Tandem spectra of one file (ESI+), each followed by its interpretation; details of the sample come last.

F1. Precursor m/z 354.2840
59.0493 25 C3H7O+
87.0439 15 C4H7O2+
103.0752 100 C5H11O2+
Call: C17H40NO6+; most likely C17H36O6 as [M+NH4]+. No structure assigned. Likely class: Organooxygen compounds. Estimated probability 0.95. Retention time: 631 s.
Structure candidates for C17H36O6 [M+NH4]+, most likely first: CCCCOCCOCCOCOCCOCCOCCCC: 0.42 | not listed: 0.58

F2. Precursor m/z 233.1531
67.0542 12 C5H7+
81.0697 12 C6H9+
105.0697 13 C8H9+
107.0852 11 C8H11+
109.1010 100 C8H13+
119.0853 14 C9H11+
133.1009 17 C10H13+
135.0802 12 C9H11O+
147.1166 28 C11H15+
157.1010 16 C12H13+
159.1165 17 C12H15+
161.0958 18 C11H13O+
175.1113 13 C12H15O+
175.1477 29 C13H19+
177.1269 8 C12H17O+
189.1634 13 C14H21+
199.1477 9
217.1582 18
Call: Composition C15H21O2+; not identified further. Estimated probability 1.00. Retention time: 637 s.

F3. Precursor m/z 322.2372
81.0697 9 C6H9+
107.0855 10 C8H11+
109.1013 9 C8H13+
119.0852 57 C9H11+
121.1010 9 C9H13+
123.1170 11 C9H15+
131.0858 11 C10H11+
133.1011 30 C10H13+
147.1166 35 C11H15+
157.1015 32 C12H13+
171.1381 15 C10H19O2+
173.1325 15 C13H17+
175.1476 58 C13H19+
188.1570 10
189.1631 71 C14H21+
190.1706 100 C14H22+•
213.1640 17 C16H21+
287.2001 11 C19H27O2+
Call: Composition C19H32NO3+; not identified further. Estimated probability 0.99. Retention time: 637 s.

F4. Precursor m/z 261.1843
67.0542 49 C5H7+
69.0698 15 C5H9+
77.0384 100 C6H5+
79.0541 87 C6H7+
91.0541 27 C7H7+
93.0698 21 C7H9+
95.0490 44 C6H7O+
95.0854 16 C7H11+
105.0697 20 C8H9+
107.0489 62 C7H7O+
117.0698 15 C9H9+
119.0855 20 C9H11+
121.0646 54 C8H9O+
131.0853 17 C10H11+
145.1007 15 C11H13+
149.0959 18 C10H13O+
203.1789 18 C15H23+
261.1845 52 C17H25O2+ precursor
Call: Composition C17H25O2+; not identified further. Estimated probability 1.00. Retention time: 631 s.

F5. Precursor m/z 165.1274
59.0494 42 C3H7O+
70.9604 5
72.0545 5
73.0648 100 C4H9O+
81.0697 5 C6H9+
95.0853 9 C7H11+
109.1009 7 C8H13+
124.9560 26
142.9668 42
147.0441 11
165.1272 8 C11H17O+ precursor
Call: C11H17O+; most likely C11H16O as [M+H]+. No structure assigned. Estimated probability 0.93. Retention time: 671 s.

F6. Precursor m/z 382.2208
79.0540 14 C6H7+
91.0541 66 C7H7+
105.0697 32 C8H9+
115.0539 31 C9H7+
117.0696 20 C9H9+
119.0489 15 C8H7O+
119.0854 15 C9H11+
128.0618 78 C10H8+•
129.0698 100 C10H9+
131.0856 7 C10H11+
133.0645 8 C9H9O+
141.0699 12 C11H9+
142.0779 6
143.0855 65 C11H11+
147.0803 16 C10H11O+
157.1016 12 C12H13+
185.1329 16 C14H17+
203.1429 27 C14H19O+
Call: C20H32NO6+; most likely C20H28O6 as [M+NH4]+. No structure assigned. Estimated probability 0.94. Retention time: 665 s.

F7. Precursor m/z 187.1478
67.0540 7 C5H7+
69.0448 15
75.0258 7
79.0540 7 C6H7+
81.0695 6 C6H9+
91.0541 14 C7H7+
93.0697 8 C7H9+
95.0853 5 C7H11+
105.0696 11 C8H9+
107.0852 5 C8H11+
117.0698 19 C9H9+
119.0855 10 C9H11+
131.0854 45 C10H11+
133.1005 5 C10H13+
145.1010 58 C11H13+
146.1052 4
159.1167 13 C12H15+
187.1478 100 C14H19+ precursor
Call: Composition C14H19+; not identified further. Estimated probability 0.99. Retention time: 629 s.

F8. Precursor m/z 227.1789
79.0542 10 C6H7+
91.0541 29 C7H7+
93.0698 11 C7H9+
105.0696 13 C8H9+
117.0697 13 C9H9+
128.0619 22 C10H8+•
129.0698 88 C10H9+
131.0852 14 C10H11+
141.0694 8 C11H9+
142.0778 25 C11H10+•
143.0854 59 C11H11+
145.1006 9 C11H13+
157.1011 48 C12H13+
171.1167 30 C13H15+
185.1320 29 C14H17+
186.1853 12
186.2210 16
227.1792 100 C17H23+ precursor
Call: Composition C17H23+; not identified further. Estimated probability 1.00. Retention time: 642 s.

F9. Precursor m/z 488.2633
67.0542 14 C5H7+
81.0334 14 C5H5O+
95.0490 100 C6H7O+
96.0523 11
133.1009 10 C10H13+
151.0753 12 C9H11O2+
179.1063 7 C11H15O2+
197.0961 6 C14H13O+
201.0908 8 C13H13O2+
251.1429 7 C18H19O+
267.1373 9 C18H19O2+
269.1530 7 C18H21O2+
333.1835 7
361.1785 8 C24H25O3+
375.1943 12 C25H27O3+
379.1891 7 C24H27O4+
393.2055 8 C25H29O4+
439.2110 20 C26H31O6+
Call: C27H38NO7+; most likely C27H34O7 as [M+NH4]+. No structure assigned. Likely class: Prenol lipids. Estimated probability 0.98. Retention time: 638 s.

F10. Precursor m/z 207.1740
59.0493 5 C3H7O+
73.0647 9 C4H9O+
81.0698 8 C6H9+
83.0490 12 C5H7O+
93.0698 7 C7H9+
95.0853 11 C7H11+
105.0696 9 C8H9+
107.0855 7 C8H11+
119.0856 7 C9H11+
123.0802 69 C8H11O+
124.0835 6
133.1010 18 C10H13+
147.1167 12 C11H15+
149.1324 8 C11H17+
151.1115 10 C10H15O+
161.1321 5 C12H17+
189.1635 26 C14H21+
207.1740 100 C14H23O+ precursor
Call: Composition C14H23O+; not identified further. Estimated probability 1.00. Retention time: 656 s.

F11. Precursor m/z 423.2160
67.0540 12 C5H7+
81.0332 9 C5H5O+
95.0122 14 C5H3O2+
95.0491 100 C6H7O+
105.0694 9 C8H9+
107.0851 10 C8H11+
119.0858 11 C9H11+
121.1007 8 C9H13+
135.0802 36 C9H11O+
137.0962 29 C9H13O+
143.0851 12 C11H11+
149.0958 33 C10H13O+
189.1271 10 C13H17O+
225.1288 9
227.1072 13 C15H15O2+
263.1430 9 C19H19O+
348.2068 36 C24H28O2+•
377.2098 13 C25H29O3+
Call: Composition C26H31O5+; not identified further. Estimated probability 0.99. Retention time: 645 s.

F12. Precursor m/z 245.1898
73.8882 14
81.0698 25 C6H9+
91.0540 19 C7H7+
95.0852 27 C7H11+
105.0699 19 C8H9+
109.1010 18 C8H13+
117.0697 19 C9H9+
131.0856 17 C10H11+
133.1013 24 C10H13+
161.0965 30 C11H13O+
185.1307 16
205.1581 19 C14H21O+
205.1944 25
227.1793 23 C17H23+
245.1891 100 C17H25O+ precursor
Call: Composition C17H25O+; not identified further. Estimated probability 1.00. Retention time: 663 s.

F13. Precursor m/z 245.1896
77.0383 15 C6H5+
79.0541 22 C6H7+
81.0697 10 C6H9+
91.0541 14 C7H7+
105.0698 16 C8H9+
107.0488 12 C7H7O+
117.0698 10 C9H9+
119.0855 15 C9H11+
129.0699 11 C10H9+
131.0855 15 C10H11+
133.1013 11 C10H13+
143.0854 21 C11H11+
157.1013 14 C12H13+
161.0956 26 C11H13O+
175.1119 17 C12H15O+
185.1327 13 C14H17+
227.1787 17 C17H23+
245.1895 100 C17H25O+ precursor
Call: Composition C17H25O+; not identified further. Estimated probability 1.00. Retention time: 642 s.

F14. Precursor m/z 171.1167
55.0544 5 C4H7+
69.0697 35 C5H9+
71.0492 6
72.0441 6
79.0539 5 C6H7+
83.0850 5 C6H11+
89.0706 11
91.0543 5 C7H7+
93.0696 8 C7H9+
97.0649 6
109.1012 6
129.0698 73 C10H9+
130.9664 5
135.1166 8
143.0852 59 C11H11+
153.1266 6
156.0932 10 C12H12+•
171.1168 100 C13H15+ precursor
Call: Tentative composition C13H15+. Estimated probability 0.84. Possibly an in-source product of F8. Retention time: 642 s.

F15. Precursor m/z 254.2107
81.0697 41 C6H9+
93.0698 34 C7H9+
95.0854 39 C7H11+
105.0698 31 C8H9+
107.0853 31 C8H11+
109.1010 40 C8H13+
119.0854 55 C9H11+
121.1009 100 C9H13+
133.1009 36 C10H13+
135.1165 23 C10H15+
145.1009 32
149.1321 23 C11H17+
159.1165 66 C12H15+
161.1322 80 C12H17+
175.1479 25 C13H19+
177.1633 39 C13H21+
201.1634 95 C15H21+
219.1740 60 C15H23O+
Call: C15H28NO2+; most likely C15H24O2 as [M+NH4]+. No structure assigned. Estimated probability 0.96. Retention time: 630 s.

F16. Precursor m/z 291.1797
55.0545 37 C4H7+
63.0076 25 CH3O3+
73.0648 44 C4H9O+
75.0259 7
100.0433 5
100.1121 5
117.0545 100 C5H9O3+
121.0646 6 C8H9O+
123.0441 12 C7H7O2+
137.1327 10 C10H17+
139.0386 53 C7H7O3+
147.0434 6 C9H7O2+
157.0842 6
Call: C14H27O6+; most likely C14H26O6 as [M+H]+. No structure assigned. Estimated probability 0.91. Retention time: 654 s.
Structure candidates for C14H26O6 [M+H]+, most likely first: CC(OC(=O)OC(C)(C)C)C(C)OC(=O)OC(C)(C)C: 0.08 | CC(C)COC(=O)OC(C)C(C)OC(=O)OCC(C)C: 0.04 | butan-2-yl 3-butan-2-yloxycarbonyloxybutan-2-yl carbonate, CCC(C)OC(=O)OC(C)C(C)OC(=O)OC(C)CC: 0.04 | not listed: 0.84

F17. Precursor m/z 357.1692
161.0956 25 C11H13O+
209.1322 35 C16H17+
223.1478 28 C17H19+
237.1270 29 C17H17O+
245.1187 11
249.1851 24
251.1422 29 C18H19O+
255.1015 31 C16H15O3+
255.1385 21 C17H19O2+
265.1216 24 C18H17O2+
269.1541 34 C18H21O2+
279.1376 32 C19H19O2+
283.1325 100 C18H19O3+
284.1354 6
297.1476 87 C19H21O3+
311.1640 47 C20H23O3+
325.1430 13 C20H21O4+
339.1583 15 C21H23O4+
Call: Composition C21H25O5+; not identified further. Possibly formed in the source. Estimated probability 1.00. Retention time: 633 s.

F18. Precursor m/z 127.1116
52.9163 4
55.0543 6 C4H7+
66.0829 5
67.0542 46 C5H7+
69.0697 20 C5H9+
71.0490 5 C4H7O+
74.9267 5
81.0698 23 C6H9+
83.0852 12 C6H11+
83.8935 5
86.0598 10
109.0643 6
109.1011 100 C8H13+
114.0097 5
115.9580 5
127.1117 9 C8H15O+ precursor
Call: C8H15O+; most likely C8H14O as [M+H]+. No structure assigned. Likely class: Organooxygen compounds. Estimated probability 0.92. Retention time: 630 s.
Structure candidates for C8H14O [M+H]+, most likely first: sulcatone, CC(=O)CCC=C(C)C: 0.33 | 5-Octen-2-one, CCC=CCCC(C)=O: 0.05 | 3,5-dimethylcyclohexanone, CC1CC(=O)CC(C)C1: 0.04 | 5-Methyl-5-hepten-2-one, CC=C(C)CCC(C)=O: 0.03 | not listed: 0.55

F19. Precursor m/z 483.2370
95.0125 35 C5H3O2+
95.0490 13 C6H7O+
105.0697 9 C8H9+
107.0853 9 C8H11+
119.0852 12 C9H11+
121.1009 7 C9H13+
133.0647 8 C9H9O+
135.0801 37 C9H11O+
137.0958 100 C9H13O+
145.1006 7 C11H13+
149.0959 15 C10H13O+
161.0594 42 C10H9O2+
175.0754 10 C11H11O2+
187.1116 7 C13H15O+
199.1466 7
267.1368 16 C18H19O2+
293.1180 17
423.2161 7 C26H31O5+
Call: C28H34O7, seen as [M+H]+. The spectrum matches Gedunin, C12OC13C(C)(CCC1C4(C)C=CC(=O)C(C)(C)C4CC(OC(C)=O)C13C)C(c1ccoc1)OC2=O (MSI level 2). Belongs to Lipids and lipid-like molecules > Prenol lipids. Retention time: 646 s.

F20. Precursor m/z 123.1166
56.9648 9
61.0073 16
67.0541 17 C5H7+
70.0124 9
79.0174 4
79.0541 9 C6H7+
81.0698 100 C6H9+
95.0490 20
95.0854 24 C7H11+
123.1166 49 C9H15+ precursor
Call: Composition C9H15+; not identified further. Estimated probability 1.00. Retention time: 648 s.

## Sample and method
Listed for the study as a whole: Aspergillaceae sp., Meruliaceae sp.
Acquired on: Q Exactive Plus
Sample: material: unwetted wood shavings; extract: 50/50 methanol/water
Study: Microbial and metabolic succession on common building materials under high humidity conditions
